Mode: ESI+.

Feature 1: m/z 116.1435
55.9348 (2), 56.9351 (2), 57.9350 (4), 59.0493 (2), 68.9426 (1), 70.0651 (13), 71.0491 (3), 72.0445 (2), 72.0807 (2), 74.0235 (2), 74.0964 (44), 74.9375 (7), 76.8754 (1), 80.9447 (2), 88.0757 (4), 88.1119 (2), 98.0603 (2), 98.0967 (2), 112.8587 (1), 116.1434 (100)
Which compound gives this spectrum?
Likely formula C7H17N ([M+H]+, ion C7H18N+). Class: Organonitrogen compounds. Confidence 0.94. RT = 1.9 min.
Chance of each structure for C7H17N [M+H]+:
- N,N-diethylpropan-2-amine, CCN(CC)C(C)C (0.09)
- N-methyl-N-propan-2-ylpropan-2-amine, CC(C)N(C)C(C)C (0.08)
- CCCN(CC)CC (0.06)
- methanidyl(dipropyl)azanium, [CH2-][NH+](CCC)CCC (0.04)
- not listed (0.73)
Fragment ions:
- 116.1434 = precursor
- 74.0964 = C4H12N+
- 72.0807 = C4H10N+

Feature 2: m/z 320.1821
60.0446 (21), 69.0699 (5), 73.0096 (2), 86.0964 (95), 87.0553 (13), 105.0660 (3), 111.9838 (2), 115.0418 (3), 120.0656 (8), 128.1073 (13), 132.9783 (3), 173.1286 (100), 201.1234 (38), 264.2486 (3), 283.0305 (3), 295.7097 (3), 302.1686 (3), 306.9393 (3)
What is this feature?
Likely formula C13H25N3O6 ([M+H]+, ion C13H26N3O6+). Class: Polypeptides. Confidence 1.00. RT = 1.7 min.
Chance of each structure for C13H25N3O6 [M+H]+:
- Ser-Ile-Thr, CCC(C)C(NC(=O)C(N)CO)C(=O)NC(C(=O)O)C(C)O (0.43)
- Ser-Leu-Thr, CC(C)CC(NC(=O)C(N)CO)C(=O)NC(C(=O)O)C(C)O (0.07)
- not listed (0.50)
Fragment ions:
- 201.1234 = C9H17N2O3+
- 173.1286 = C8H17N2O2+
- 128.1073 = C7H14NO+
- 120.0656 = C4H10NO3+
- 87.0553 = C3H7N2O+
- 86.0964 = C5H12N+
- 69.0699 = C5H9+
- 60.0446 = C2H6NO+

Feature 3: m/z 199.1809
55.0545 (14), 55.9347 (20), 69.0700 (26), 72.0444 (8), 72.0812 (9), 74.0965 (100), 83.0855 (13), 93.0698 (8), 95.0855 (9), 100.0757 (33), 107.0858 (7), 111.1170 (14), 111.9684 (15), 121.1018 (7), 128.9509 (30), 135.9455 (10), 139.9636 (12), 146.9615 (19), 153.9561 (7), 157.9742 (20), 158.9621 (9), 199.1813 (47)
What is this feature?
Likely formula C11H22N2O ([M+H]+, ion C11H23N2O+). Class: Organic carbonic acids and derivatives. Confidence 0.95. RT = 1.6 min.
Fragment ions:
- 199.1813 = precursor
- 121.1018 = C9H13+
- 111.1170 = C8H15+
- 107.0858 = C8H11+
- 100.0757 = C5H10NO+
- 95.0855 = C7H11+
- 93.0698 = C7H9+
- 83.0855 = C6H11+
- 74.0965 = C4H12N+
- 72.0812 = C4H10N+
- 72.0444 = C3H6NO+
- 69.0700 = C5H9+
- 55.0545 = C4H7+

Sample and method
Organism: Mus musculus
Instrument: Q Exactive
Project: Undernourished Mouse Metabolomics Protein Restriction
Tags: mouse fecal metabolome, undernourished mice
